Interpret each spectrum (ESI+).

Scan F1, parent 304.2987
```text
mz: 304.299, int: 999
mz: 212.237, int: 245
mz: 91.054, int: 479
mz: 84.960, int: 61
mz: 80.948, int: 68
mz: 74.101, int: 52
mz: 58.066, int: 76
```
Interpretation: Benzododecinium, CCCCCCCCCCCC[N+](C)(C)Cc1ccccc1 or a close isomer (C21H38N, [M]+). Likely class: Benzene and substituted derivatives. Estimated probability 0.94. Elutes at 6.0 min.
Assigned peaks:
  304.299 C21H38N+ (precursor)
  212.237 C14H30N+ loss of C7H8
  91.054 C7H7+
  58.066 C3H8N+
Chance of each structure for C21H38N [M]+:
  Benzododecinium, CCCCCCCCCCCC[N+](C)(C)Cc1ccccc1 (0.94)
  other (0.06)

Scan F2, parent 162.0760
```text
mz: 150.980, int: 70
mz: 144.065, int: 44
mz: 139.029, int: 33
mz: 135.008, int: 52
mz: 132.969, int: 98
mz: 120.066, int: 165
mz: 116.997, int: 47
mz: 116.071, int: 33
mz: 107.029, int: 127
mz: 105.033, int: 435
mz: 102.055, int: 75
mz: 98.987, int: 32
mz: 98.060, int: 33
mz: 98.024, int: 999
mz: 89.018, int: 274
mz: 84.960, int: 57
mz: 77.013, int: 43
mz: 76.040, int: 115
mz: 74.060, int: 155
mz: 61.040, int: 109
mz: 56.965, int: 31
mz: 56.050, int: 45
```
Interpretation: Ion C6H12NO4+, likely [M+H]+ of C6H11NO4; structure open. Estimated probability 0.97. Elutes at 6.1 min.
Assigned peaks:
  144.065 C6H10NO3+ loss of H2O
  120.066 C4H10NO3+ loss of C2H2O
  102.055 C4H8NO2+ loss of C2H4O2
  98.024 C4H4NO2+ loss of C2H8O2
  76.040 C2H6NO2+ loss of C4H6O2
  74.060 C3H8NO+ loss of C3H4O3
  56.050 C3H6N+
Chance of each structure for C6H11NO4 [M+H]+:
  N-acetyl-threonine, CC(=O)NC(C(=O)O)C(C)O (0.06)
  3-hydroxybutyroyl glycine, CC(O)CC(=O)NCC(=O)O (0.04)
  other (0.90)

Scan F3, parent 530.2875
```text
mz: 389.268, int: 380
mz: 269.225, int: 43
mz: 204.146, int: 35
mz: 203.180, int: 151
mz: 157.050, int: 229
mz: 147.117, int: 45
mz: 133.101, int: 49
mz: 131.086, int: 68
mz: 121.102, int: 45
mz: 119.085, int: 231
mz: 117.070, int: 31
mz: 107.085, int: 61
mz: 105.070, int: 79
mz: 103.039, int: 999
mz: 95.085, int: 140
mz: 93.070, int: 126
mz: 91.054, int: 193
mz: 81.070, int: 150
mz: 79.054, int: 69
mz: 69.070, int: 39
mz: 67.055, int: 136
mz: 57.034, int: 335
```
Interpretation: The ion is C26H45NO8P+. Estimated probability 0.92. Elutes at 6.2 min.
Assigned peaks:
  389.268 C24H37O4+
  203.180 C15H23+
  157.050 C7H9O4+
  147.117 C11H15+
  133.101 C10H13+
  131.086 C10H11+
  121.102 C9H13+
  119.085 C9H11+
  107.085 C8H11+
  105.070 C8H9+
  103.039 C4H7O3+
  95.085 C7H11+
  93.070 C7H9+
  91.054 C7H7+
  81.070 C6H9+
  79.054 C6H7+
  67.055 C5H7+
  57.034 C3H5O+

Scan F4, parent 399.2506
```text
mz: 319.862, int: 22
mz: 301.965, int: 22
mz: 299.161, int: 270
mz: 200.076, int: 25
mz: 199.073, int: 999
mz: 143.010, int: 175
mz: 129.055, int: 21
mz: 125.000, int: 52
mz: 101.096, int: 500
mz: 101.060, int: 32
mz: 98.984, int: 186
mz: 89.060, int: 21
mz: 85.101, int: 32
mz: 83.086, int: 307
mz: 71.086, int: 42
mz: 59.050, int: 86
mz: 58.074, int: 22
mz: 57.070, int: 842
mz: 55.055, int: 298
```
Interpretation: Best structure, with high confidence: Tri(butoxyethyl)phosphate, CCCCOCCOP(=O)(OCCOCCCC)OCCOCCCC (C18H39O7P, [M+H]+). Estimated probability 0.97. Elutes at 6.4 min.
Assigned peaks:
  299.161 C12H28O6P+ from *OP(=O)(OCCOCCCC)OCCOCCCC
  199.073 C6H16O5P+
  143.010 C2H8O5P+
  125.000 C2H6O4P+
  101.096 C6H13O+ from *CCOCCCC
  98.984 H4O4P+
  83.086 C6H11+
  71.086 C5H11+
  59.050 C3H7O+
  57.070 C4H9+ from *CCCC
  55.055 C4H7+
Chance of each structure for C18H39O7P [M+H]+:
  Tri(butoxyethyl)phosphate, CCCCOCCOP(=O)(OCCOCCCC)OCCOCCCC (0.97)
  other (0.03)

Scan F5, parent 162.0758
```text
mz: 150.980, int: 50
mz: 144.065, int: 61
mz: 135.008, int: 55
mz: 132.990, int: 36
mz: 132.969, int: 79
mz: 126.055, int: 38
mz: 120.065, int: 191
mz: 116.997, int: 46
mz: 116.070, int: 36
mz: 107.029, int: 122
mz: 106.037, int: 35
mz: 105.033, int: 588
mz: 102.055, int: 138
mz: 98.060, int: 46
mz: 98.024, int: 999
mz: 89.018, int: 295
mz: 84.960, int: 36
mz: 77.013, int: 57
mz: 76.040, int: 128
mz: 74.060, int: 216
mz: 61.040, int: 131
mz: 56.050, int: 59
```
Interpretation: Ion C6H12NO4+, likely [M+H]+ of C6H11NO4; structure open. Estimated probability 0.97. Elutes at 6.7 min.
Assigned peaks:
  144.065 C6H10NO3+ loss of H2O
  120.065 C4H10NO3+ loss of C2H2O
  102.055 C4H8NO2+ loss of C2H4O2
  98.060 C5H8NO+ loss of CH2O2 + H2O
  98.024 C4H4NO2+ loss of C2H8O2
  76.040 C2H6NO2+ loss of C4H6O2
  74.060 C3H8NO+ loss of C3H4O3
  56.050 C3H6N+
Chance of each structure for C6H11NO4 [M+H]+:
  N-acetyl-threonine, CC(=O)NC(C(=O)O)C(C)O (0.06)
  3-hydroxybutyroyl glycine, CC(O)CC(=O)NCC(=O)O (0.04)
  other (0.90)

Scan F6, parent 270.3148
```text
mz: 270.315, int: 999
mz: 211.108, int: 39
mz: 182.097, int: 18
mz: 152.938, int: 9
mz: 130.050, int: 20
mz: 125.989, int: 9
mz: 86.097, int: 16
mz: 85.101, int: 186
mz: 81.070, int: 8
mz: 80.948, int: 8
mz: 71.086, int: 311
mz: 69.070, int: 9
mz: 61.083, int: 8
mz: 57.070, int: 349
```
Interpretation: The ion is C18H40N+. Estimated probability 1.00. Elutes at 6.9 min.
Assigned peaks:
  270.315 C18H40N+ (precursor)
  86.097 C5H12N+
  85.101 C6H13+
  71.086 C5H11+
  57.070 C4H9+

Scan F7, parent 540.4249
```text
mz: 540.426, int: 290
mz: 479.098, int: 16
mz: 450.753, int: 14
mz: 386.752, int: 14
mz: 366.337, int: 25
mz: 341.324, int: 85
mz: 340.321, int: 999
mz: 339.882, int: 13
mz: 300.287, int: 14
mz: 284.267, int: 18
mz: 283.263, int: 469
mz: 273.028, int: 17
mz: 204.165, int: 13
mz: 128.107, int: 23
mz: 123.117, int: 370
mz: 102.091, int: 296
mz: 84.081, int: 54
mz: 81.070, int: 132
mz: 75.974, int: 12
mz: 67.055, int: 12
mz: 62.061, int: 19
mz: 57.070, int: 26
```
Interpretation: Ion C31H58NO6+, likely [M+H]+ of C31H57NO6; structure open. Likely class: Fatty Acyls. Estimated probability 0.96. Elutes at 7.0 min.
Assigned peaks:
  540.426 C31H58NO6+ (precursor)
  340.321 C21H42NO2+
  283.263 C18H35O2+
  123.117 C9H15+
  102.091 C5H12NO+
  84.081 C5H10N+
  81.070 C6H9+
Chance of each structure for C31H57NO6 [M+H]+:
  CCCCCCCCCCCCCCCC(=O)OCCN1C(C)(C)CC(OC(=O)CCC(=O)O)CC1(C)C (in silico) (0.23)
  other (0.77)

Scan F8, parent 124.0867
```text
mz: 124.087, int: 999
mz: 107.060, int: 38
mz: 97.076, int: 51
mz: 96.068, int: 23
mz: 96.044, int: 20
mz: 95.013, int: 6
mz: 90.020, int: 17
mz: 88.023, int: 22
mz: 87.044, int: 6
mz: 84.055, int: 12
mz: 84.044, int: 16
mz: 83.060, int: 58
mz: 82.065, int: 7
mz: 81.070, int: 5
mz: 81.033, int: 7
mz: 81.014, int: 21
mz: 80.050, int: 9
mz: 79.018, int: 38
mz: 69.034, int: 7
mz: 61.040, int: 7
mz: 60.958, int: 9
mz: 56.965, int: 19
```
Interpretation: The ion is C6H10N3+. Likely class: Diazines. Estimated probability 1.00. Elutes at 7.2 min.
Assigned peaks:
  124.087 C6H10N3+ (precursor)
  107.060 C6H7N2+ loss of NH3
  97.076 C5H9N2+ loss of HCN
  84.055 C3H6N3+ loss of C3H4
  83.060 C4H7N2+ loss of C2H3N
  82.065 C5H8N+ loss of CH2N2
  81.033 C3H3N3+•
  80.050 C5H6N+ loss of CH4N2

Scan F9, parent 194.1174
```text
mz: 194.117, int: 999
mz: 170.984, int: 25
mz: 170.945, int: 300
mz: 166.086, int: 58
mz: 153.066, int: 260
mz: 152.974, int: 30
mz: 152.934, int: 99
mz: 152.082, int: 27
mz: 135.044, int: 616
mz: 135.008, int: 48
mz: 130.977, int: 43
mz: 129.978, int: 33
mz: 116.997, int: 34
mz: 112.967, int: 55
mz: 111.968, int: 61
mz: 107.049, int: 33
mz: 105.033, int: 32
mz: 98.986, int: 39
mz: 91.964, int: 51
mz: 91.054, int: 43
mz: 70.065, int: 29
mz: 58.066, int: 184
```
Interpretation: The ion is C11H16NO2+. Estimated probability 0.96. Elutes at 7.4 min.
Assigned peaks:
  194.117 C11H16NO2+ (precursor)
  166.086 C9H12NO2+ loss of C2H4
  135.044 C8H7O2+ loss of C3H9N
  107.049 C7H7O+ loss of C4H9NO
  105.033 C7H5O+ loss of C4H11NO
  91.054 C7H7+
  70.065 C4H8N+
  58.066 C3H8N+

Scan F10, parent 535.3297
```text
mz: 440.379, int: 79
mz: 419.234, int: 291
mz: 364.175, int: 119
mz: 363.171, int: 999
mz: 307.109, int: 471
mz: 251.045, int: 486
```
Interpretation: Not annotated. Elutes at 7.7 min.

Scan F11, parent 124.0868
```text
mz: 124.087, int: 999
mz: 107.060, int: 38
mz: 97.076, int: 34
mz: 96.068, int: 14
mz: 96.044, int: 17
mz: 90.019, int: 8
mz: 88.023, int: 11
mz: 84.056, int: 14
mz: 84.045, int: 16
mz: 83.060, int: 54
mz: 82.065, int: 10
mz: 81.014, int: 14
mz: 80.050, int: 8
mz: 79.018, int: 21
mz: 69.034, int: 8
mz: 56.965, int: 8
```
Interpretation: The ion is C6H10N3+. Likely class: Diazines. Estimated probability 1.00. Elutes at 7.7 min.
Assigned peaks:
  124.087 C6H10N3+ (precursor)
  107.060 C6H7N2+ loss of NH3
  97.076 C5H9N2+ loss of HCN
  84.056 C3H6N3+ loss of C3H4
  83.060 C4H7N2+ loss of C2H3N
  82.065 C5H8N+ loss of CH2N2
  80.050 C5H6N+ loss of CH4N2

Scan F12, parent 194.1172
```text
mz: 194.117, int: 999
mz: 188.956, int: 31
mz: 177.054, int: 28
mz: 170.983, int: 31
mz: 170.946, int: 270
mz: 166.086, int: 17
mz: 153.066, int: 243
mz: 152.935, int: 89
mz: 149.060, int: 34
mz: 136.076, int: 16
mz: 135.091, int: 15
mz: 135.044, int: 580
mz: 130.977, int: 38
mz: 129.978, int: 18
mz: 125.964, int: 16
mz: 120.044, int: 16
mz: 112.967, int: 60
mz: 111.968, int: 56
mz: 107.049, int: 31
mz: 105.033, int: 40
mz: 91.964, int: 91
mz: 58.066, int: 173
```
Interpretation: The ion is C11H16NO2+. Estimated probability 0.96. Elutes at 7.9 min.
Assigned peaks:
  194.117 C11H16NO2+ (precursor)
  149.060 C9H9O2+ loss of C2H7N
  135.044 C8H7O2+ loss of C3H9N
  107.049 C7H7O+ loss of C4H9NO
  105.033 C7H5O+ loss of C4H11NO
  58.066 C3H8N+

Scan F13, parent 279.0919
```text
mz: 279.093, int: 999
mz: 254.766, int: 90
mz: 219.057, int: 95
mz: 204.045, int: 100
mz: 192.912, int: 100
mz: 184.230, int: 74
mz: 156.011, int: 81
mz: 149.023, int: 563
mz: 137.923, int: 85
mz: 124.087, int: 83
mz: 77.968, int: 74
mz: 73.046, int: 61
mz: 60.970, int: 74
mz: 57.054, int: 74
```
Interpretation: No confident match or formula. Elutes at 8.0 min.

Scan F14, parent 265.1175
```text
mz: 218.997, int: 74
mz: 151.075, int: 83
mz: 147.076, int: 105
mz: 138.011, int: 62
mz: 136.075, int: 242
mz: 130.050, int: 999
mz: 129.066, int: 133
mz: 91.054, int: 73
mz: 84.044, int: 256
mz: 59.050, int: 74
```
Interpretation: C13H16N2O4, seen as [M+H]+. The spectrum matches Phenylacetylglutamine, NC(=O)CCC(NC(=O)Cc1ccccc1)C(=O)O (MSI level 2). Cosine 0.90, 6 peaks. Elutes at 8.1 min.
Assigned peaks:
  147.076 C5H11N2O3+ from *NC(CCC(N)=O)C(=O)O
  136.075 C8H10NO+ from *NC(=O)Cc1ccccc1
  130.050 C5H8NO3+ from *C(CCC(N)=O)C(=O)O
  129.066 C5H9N2O2+
  91.054 C7H7+ benzyl/tropylium
  84.044 C4H6NO+

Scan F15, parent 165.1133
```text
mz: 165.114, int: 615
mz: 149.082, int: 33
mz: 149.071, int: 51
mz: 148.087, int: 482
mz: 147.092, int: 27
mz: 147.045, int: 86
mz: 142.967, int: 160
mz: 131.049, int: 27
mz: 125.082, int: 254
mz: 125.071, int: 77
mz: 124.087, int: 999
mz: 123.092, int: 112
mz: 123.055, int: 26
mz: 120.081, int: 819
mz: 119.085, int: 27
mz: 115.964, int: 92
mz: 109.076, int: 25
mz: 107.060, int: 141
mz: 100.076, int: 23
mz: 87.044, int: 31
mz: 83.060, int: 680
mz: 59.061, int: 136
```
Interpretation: The ion is C8H13N4+. Estimated probability 0.94. Elutes at 8.3 min.
Assigned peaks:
  165.114 C8H13N4+ (precursor)
  148.087 C8H10N3+ loss of NH3
  125.082 C5H9N4+ loss of C3H4
  124.087 C6H10N3+ loss of C2H3N
  123.092 C7H11N2+ loss of CH2N2
  107.060 C6H7N2+ loss of C2H6N2
  83.060 C4H7N2+ loss of C4H6N2
  59.061 C2H7N2+

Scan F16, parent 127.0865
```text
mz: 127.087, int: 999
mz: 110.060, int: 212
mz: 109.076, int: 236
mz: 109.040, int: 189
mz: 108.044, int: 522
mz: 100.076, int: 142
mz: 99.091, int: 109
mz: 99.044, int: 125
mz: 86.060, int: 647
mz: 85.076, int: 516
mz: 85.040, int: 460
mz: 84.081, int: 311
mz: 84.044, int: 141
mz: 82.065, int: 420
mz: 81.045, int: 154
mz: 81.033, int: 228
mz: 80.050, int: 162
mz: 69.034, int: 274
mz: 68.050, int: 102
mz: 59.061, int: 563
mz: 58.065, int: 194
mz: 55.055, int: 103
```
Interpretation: The ion is C6H11N2O+. Estimated probability 0.99. Elutes at 8.3 min.
Assigned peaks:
  127.087 C6H11N2O+ (precursor)
  110.060 C6H8NO+ loss of NH3
  109.076 C6H9N2+ loss of H2O
  100.076 C5H10NO+ loss of HCN
  99.091 C5H11N2+ loss of CO
  86.060 C4H8NO+ loss of C2H3N
  85.076 C4H9N2+ loss of C2H2O
  85.040 C3H5N2O+ loss of C3H6
  84.081 C5H10N+ loss of HNCO
  84.044 C4H6NO+ loss of C2H5N
  82.065 C5H8N+ loss of CH3NO
  81.045 C4H5N2+ loss of C2H6O
  81.033 C5H5O+ loss of CH6N2
  80.050 C5H6N+ loss of CH5NO
  69.034 C4H5O+ loss of C2H6N2
  68.050 C4H6N+ loss of C2H5NO
  59.061 C2H7N2+ loss of C4H4O
  58.065 C3H8N+ loss of C3H3NO
  55.055 C4H7+ loss of C2H4N2O

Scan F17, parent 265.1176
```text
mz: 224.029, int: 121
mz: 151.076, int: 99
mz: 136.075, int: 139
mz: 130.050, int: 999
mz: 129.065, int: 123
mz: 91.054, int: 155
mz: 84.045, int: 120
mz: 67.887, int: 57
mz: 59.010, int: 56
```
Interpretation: [M+H]+ of Phenylacetylglutamine (C13H16N2O4); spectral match. NC(=O)CCC(NC(=O)Cc1ccccc1)C(=O)O. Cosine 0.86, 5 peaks. Elutes at 8.7 min.
Assigned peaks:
  136.075 C8H10NO+ from *NC(=O)Cc1ccccc1
  130.050 C5H8NO3+ from *C(CCC(N)=O)C(=O)O
  129.065 C5H9N2O2+
  91.054 C7H7+ benzyl/tropylium
  84.045 C4H6NO+

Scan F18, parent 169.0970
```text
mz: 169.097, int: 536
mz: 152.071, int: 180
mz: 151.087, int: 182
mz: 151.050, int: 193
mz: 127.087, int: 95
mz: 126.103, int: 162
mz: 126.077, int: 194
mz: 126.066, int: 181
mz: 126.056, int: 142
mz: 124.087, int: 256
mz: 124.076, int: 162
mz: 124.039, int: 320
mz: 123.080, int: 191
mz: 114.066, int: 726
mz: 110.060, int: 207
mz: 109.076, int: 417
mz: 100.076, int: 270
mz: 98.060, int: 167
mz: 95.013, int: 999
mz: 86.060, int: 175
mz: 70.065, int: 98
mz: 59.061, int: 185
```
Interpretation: Ion C8H13N2O2+, likely [M+H]+ of C8H12N2O2; structure open. Estimated probability 0.94. Elutes at 8.8 min.
Assigned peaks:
  169.097 C8H13N2O2+ (precursor)
  152.071 C8H10NO2+ loss of NH3
  151.087 C8H11N2O+ loss of H2O
  127.087 C6H11N2O+ loss of C2H2O
  126.056 C6H8NO2+ loss of C2H5N
  124.076 C7H10NO+ loss of CH3NO
  124.039 C6H6NO2+ loss of C2H7N
  110.060 C6H8NO+ loss of C2H5NO
  109.076 C6H9N2+ loss of C2H4O2
  100.076 C5H10NO+ loss of C3H3NO
  98.060 C5H8NO+ loss of C3H5NO
  95.013 C5H3O2+ loss of C3H10N2
  86.060 C4H8NO+ loss of C4H5NO
  70.065 C4H8N+ loss of C4H5NO2
  59.061 C2H7N2+
Chance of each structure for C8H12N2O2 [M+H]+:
  N-(3-aminopropyl)furan-2-carboxamide, NCCCNC(=O)c1ccco1 (0.49)
  other (0.51)

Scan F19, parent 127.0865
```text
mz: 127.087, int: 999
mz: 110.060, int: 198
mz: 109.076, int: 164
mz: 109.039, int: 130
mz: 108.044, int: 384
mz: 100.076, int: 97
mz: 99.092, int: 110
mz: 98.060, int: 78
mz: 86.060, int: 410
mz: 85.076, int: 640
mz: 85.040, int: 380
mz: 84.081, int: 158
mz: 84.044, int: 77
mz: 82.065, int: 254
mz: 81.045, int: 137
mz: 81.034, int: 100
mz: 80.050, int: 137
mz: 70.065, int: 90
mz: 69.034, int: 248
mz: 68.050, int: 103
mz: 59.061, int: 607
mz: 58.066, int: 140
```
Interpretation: The ion is C6H11N2O+. Estimated probability 0.99. Elutes at 8.8 min.
Assigned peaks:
  127.087 C6H11N2O+ (precursor)
  110.060 C6H8NO+ loss of NH3
  109.076 C6H9N2+ loss of H2O
  100.076 C5H10NO+ loss of HCN
  99.092 C5H11N2+ loss of CO
  98.060 C5H8NO+ loss of CH3N
  86.060 C4H8NO+ loss of C2H3N
  85.076 C4H9N2+ loss of C2H2O
  85.040 C3H5N2O+ loss of C3H6
  84.081 C5H10N+ loss of HNCO
  84.044 C4H6NO+ loss of C2H5N
  82.065 C5H8N+ loss of CH3NO
  81.045 C4H5N2+ loss of C2H6O
  81.034 C5H5O+ loss of CH6N2
  80.050 C5H6N+ loss of CH5NO
  70.065 C4H8N+ loss of C2H3NO
  69.034 C4H5O+ loss of C2H6N2
  68.050 C4H6N+ loss of C2H5NO
  59.061 C2H7N2+ loss of C4H4O
  58.066 C3H8N+ loss of C3H3NO

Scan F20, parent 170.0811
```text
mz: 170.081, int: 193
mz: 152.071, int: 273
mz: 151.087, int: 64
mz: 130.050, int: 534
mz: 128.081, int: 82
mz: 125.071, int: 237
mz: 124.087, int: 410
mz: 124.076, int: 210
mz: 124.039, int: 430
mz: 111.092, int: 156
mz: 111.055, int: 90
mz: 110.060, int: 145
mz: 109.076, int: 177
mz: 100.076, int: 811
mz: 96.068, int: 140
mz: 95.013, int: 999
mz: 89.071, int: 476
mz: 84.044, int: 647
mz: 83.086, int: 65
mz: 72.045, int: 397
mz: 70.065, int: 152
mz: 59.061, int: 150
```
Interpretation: The ion is C8H12NO3+. Estimated probability 1.00. Elutes at 8.9 min.
Assigned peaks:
  170.081 C8H12NO3+ (precursor)
  152.071 C8H10NO2+ loss of H2O
  130.050 C5H8NO3+ loss of C3H4
  124.076 C7H10NO+ loss of CH2O2
  124.039 C6H6NO2+ loss of C2H6O
  110.060 C6H8NO+ loss of C2H4O2
  100.076 C5H10NO+ loss of C3H2O2
  95.013 C5H3O2+ loss of C3H9NO
  84.044 C4H6NO+ loss of C4H6O2
  83.086 C6H11+ loss of C2HNO3
  72.045 C3H6NO+ loss of C5H6O2
  70.065 C4H8N+

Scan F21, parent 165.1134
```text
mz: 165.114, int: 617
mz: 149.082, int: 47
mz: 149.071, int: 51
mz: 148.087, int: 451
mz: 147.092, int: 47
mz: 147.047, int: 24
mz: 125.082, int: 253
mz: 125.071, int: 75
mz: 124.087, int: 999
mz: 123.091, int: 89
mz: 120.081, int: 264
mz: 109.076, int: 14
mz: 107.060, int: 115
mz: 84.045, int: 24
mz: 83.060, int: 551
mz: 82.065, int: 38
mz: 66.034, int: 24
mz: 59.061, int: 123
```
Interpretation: The ion is C8H13N4+. Estimated probability 1.00. Elutes at 9.0 min.
Assigned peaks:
  165.114 C8H13N4+ (precursor)
  149.082 C7H9N4+ loss of CH4
  148.087 C8H10N3+ loss of NH3
  125.082 C5H9N4+ loss of C3H4
  124.087 C6H10N3+ loss of C2H3N
  123.091 C7H11N2+ loss of CH2N2
  107.060 C6H7N2+ loss of C2H6N2
  83.060 C4H7N2+ loss of C4H6N2
  59.061 C2H7N2+

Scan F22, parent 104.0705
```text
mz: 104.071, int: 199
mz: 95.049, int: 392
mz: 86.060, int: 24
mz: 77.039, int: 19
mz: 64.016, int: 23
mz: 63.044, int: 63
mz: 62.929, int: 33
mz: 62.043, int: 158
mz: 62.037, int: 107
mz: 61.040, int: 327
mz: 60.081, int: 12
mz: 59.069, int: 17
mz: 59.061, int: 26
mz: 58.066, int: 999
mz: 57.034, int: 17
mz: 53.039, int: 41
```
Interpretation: Ion C4H10NO2+, likely [M+H]+ of C4H9NO2; structure open. Estimated probability 0.99. Elutes at 9.1 min.
Assigned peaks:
  104.071 C4H10NO2+ (precursor)
  58.066 C3H8N+ loss of CH2O2
Chance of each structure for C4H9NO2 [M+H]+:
  2-aminobutyric acid, CCC(N)C(=O)O (0.22)
  Dimethylglycine, CN(C)CC(=O)O (0.08)
  other (0.70)

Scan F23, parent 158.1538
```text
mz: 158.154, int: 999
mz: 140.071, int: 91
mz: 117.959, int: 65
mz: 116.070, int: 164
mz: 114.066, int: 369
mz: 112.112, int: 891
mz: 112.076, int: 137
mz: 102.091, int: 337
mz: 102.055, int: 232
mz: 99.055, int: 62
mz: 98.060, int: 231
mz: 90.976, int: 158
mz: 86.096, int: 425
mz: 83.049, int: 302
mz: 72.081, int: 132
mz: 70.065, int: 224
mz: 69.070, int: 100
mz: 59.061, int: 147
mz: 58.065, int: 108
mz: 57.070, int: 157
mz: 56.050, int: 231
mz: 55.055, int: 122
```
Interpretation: Ion C9H20NO+, likely [M+H]+ of C9H19NO; structure open. Estimated probability 0.91. Elutes at 9.2 min.
Assigned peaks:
  158.154 C9H20NO+ (precursor)
  112.112 C7H14N+ loss of C2H6O
  102.091 C5H12NO+ loss of C4H8
  86.096 C5H12N+ loss of C4H8O
  83.049 C5H7O+ loss of C4H13N
  72.081 C4H10N+ loss of C5H10O
  70.065 C4H8N+ loss of C5H12O
  69.070 C5H9+ loss of C4H11NO
  58.065 C3H8N+
  57.070 C4H9+
  56.050 C3H6N+
  55.055 C4H7+

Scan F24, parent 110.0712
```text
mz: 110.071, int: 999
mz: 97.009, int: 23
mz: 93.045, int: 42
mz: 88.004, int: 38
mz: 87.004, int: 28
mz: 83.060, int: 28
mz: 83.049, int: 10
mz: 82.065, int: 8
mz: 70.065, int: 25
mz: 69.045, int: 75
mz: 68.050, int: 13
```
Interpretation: The ion is C5H8N3+. Estimated probability 1.00. Elutes at 9.6 min.
Assigned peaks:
  110.071 C5H8N3+ (precursor)
  93.045 C5H5N2+ loss of NH3
  83.060 C4H7N2+ loss of HCN
  70.065 C4H8N+ loss of CN2
  69.045 C3H5N2+ loss of C2H3N
  68.050 C4H6N+ loss of CH2N2

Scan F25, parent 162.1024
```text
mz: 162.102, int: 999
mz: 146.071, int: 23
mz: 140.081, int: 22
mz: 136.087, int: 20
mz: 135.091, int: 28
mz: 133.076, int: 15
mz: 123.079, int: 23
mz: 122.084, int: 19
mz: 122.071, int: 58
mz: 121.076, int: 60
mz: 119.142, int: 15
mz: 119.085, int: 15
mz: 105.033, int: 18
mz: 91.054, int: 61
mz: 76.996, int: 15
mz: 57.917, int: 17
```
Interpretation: Tentative composition C9H12N3+. Estimated probability 0.90. Elutes at 9.6 min.
Assigned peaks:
  162.102 C9H12N3+ (precursor)
  146.071 C8H8N3+ loss of CH4
  136.087 C7H10N3+ loss of C2H2
  135.091 C8H11N2+ loss of HCN
  133.076 C8H9N2+ loss of CH3N
  123.079 C6H9N3+•
  122.084 C7H10N2+•
  122.071 C6H8N3+ loss of C3H4
  121.076 C7H9N2+ loss of C2H3N
  91.054 C7H7+ loss of C2H5N3

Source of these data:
Organism or sample type: Homo sapiens
Instrument: Q Exactive
Preparation in this study: Urine analyzed by C18 reversed-phase UHPLC on a Q Exactive mass spectrometer in positive ionization mode.
Clinical group: type 1 diabetes
Material: urine
Method: C18 RP-UHPLC positive mode, Q Exactive
Data set: SEED Grants - - Urine
Keywords: GNPS, Urine, SEED Grants, Metabolomics
